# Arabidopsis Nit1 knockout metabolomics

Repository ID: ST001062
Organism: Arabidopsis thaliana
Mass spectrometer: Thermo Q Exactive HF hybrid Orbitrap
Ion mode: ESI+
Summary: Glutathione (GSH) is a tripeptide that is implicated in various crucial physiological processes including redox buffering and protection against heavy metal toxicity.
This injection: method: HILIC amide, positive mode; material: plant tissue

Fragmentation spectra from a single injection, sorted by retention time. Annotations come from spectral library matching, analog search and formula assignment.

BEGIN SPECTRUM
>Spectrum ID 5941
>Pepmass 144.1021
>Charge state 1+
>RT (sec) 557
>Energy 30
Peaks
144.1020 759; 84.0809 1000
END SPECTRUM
Composition C7H14NO2+; not identified further.
Fragment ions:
  84.0809: C5H10N+ (C2H4O2 lost)
  144.1020: C7H14NO2+ precursor

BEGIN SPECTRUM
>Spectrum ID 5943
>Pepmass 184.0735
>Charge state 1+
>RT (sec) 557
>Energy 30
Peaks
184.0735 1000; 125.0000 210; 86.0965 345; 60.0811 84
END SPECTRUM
Composition C5H15NO4P+; not identified further.
Fragment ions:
  60.0811: C3H10N+
  86.0965: C5H12N+ (H3PO4 lost)
  125.0000: C2H6O4P+ (C3H9N lost)
  184.0735: C5H15NO4P+ precursor

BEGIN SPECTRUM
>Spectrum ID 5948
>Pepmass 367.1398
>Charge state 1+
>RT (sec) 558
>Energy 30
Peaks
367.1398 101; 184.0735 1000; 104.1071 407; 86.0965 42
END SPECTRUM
Composition C10H29N2O8P2+; not identified further. Another ion of the same compound would help confirm this.
Fragment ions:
  86.0965: C5H12N+
  104.1071: C5H14NO+
  184.0735: C5H15NO4P+
  367.1398: C10H29N2O8P2+ precursor

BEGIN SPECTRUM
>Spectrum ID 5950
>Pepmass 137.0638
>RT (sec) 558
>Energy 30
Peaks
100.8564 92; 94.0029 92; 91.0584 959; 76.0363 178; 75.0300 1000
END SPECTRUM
No annotation.

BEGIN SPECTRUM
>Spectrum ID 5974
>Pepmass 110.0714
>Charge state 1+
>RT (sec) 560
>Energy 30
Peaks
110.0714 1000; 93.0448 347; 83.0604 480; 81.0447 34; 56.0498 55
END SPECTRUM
Composition C5H8N3+; not identified further. May be an in-source fragment.
Fragment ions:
  56.0498: C3H6N+ (C2H2N2 lost)
  81.0447: C4H5N2+ (CH3N lost)
  83.0604: C4H7N2+ (HCN lost)
  93.0448: C5H5N2+ (NH3 lost)
  110.0714: C5H8N3+ precursor

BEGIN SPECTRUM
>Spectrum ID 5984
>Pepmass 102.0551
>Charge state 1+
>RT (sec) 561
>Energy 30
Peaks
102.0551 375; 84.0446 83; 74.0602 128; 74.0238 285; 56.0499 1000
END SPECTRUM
Composition C4H8NO2+; not identified further. Class: Carboxylic acids and derivatives.
Fragment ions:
  56.0499: C3H6N+ (CH2O2 lost)
  74.0238: C2H4NO2+ (C2H4 lost)
  74.0602: C3H8NO+ (CO lost)
  84.0446: C4H6NO+ (H2O lost)
  102.0551: C4H8NO2+ precursor

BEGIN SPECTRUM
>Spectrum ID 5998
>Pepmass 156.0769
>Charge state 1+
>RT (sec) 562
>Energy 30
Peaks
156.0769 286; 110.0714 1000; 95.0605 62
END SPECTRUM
[M+H]+ of C6H9N3O2: histidine, NC(Cc1c[nH]cn1)C(=O)O. Class: Carboxylic acids and derivatives.
Ranked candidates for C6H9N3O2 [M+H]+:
  0.95 histidine, NC(Cc1c[nH]cn1)C(=O)O
  0.05 other
Fragment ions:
  95.0605: C5H7N2+ (CH3NO2 lost)
  110.0714: C5H8N3+ histidine immonium
  156.0769: C6H10N3O2+ precursor

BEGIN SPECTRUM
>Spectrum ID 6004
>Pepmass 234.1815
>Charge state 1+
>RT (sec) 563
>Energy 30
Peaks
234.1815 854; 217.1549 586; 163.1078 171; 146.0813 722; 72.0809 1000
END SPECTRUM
Likely formula C10H23N3O3 ([M+H]+, ion C10H24N3O3+).
Ranked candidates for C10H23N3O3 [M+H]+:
  0.17 NCCCCNCCCNC(=O)C(O)CO (in silico)
  0.05 NCCCNCCCCNC(=O)C(O)CO (in silico)
  0.78 other
Fragment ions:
  72.0809: C4H10N+
  146.0813: C6H12NO3+ (C4H12N2 lost)
  163.1078: C6H15N2O3+ (C4H9N lost)
  217.1549: C10H21N2O3+ (NH3 lost)
  234.1815: C10H24N3O3+ precursor

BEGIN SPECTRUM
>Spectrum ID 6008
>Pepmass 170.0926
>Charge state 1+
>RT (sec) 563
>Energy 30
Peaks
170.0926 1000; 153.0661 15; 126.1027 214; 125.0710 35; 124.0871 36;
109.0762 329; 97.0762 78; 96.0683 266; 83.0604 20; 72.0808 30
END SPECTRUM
3-methylhistidine, C7H11N3O2, [M+H]+, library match (level 2). SMILES c1ncc(CC(N)C(=O)O)n1C The isomer 1-Methyl-L-histidine (Cn1cnc(CC(N)C(=O)O)c1) fits about as well. (Organic acids and derivatives / Carboxylic acids and derivatives).
Fragment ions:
  83.0604: C4H7N2+ (C3H5NO2 lost)
  97.0762: C5H9N2+ (C2H3NO2 lost)
  109.0762: C6H9N2+ (CH3NO2 lost)
  124.0871: C6H10N3+ (CH2O2 lost)
  125.0710: C6H9N2O+ (CH3NO lost)
  126.1027: C6H12N3+ (CO2 lost)
  153.0661: C7H9N2O2+ (NH3 lost)
  170.0926: C7H12N3O2+ precursor

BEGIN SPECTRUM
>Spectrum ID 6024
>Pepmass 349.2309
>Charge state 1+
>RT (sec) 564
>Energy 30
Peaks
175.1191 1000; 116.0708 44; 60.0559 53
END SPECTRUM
Composition C12H29N8O4+; not identified further. Class: Carboxylic acids and derivatives.
Fragment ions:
  116.0708: C5H10NO2+
  175.1191: C6H15N4O2+

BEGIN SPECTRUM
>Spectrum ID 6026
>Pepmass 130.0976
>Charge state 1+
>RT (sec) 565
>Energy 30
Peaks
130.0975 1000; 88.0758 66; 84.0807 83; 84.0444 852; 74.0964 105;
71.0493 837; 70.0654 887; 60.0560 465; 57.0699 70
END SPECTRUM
Composition C5H12N3O+; not identified further. May be an in-source fragment.
Fragment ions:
  57.0699: C4H9+ (CH3N3O lost)
  70.0654: C4H8N+ (CH4N2O lost)
  71.0493: C4H7O+ (CH5N3 lost)
  74.0964: C4H12N+ (CN2O lost)
  84.0444: C4H6NO+ (CH6N2 lost)
  88.0758: C4H10NO+ (CH2N2 lost)
  130.0975: C5H12N3O+ precursor

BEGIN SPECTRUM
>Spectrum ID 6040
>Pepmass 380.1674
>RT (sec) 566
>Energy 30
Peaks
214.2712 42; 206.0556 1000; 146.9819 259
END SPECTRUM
Unassigned.
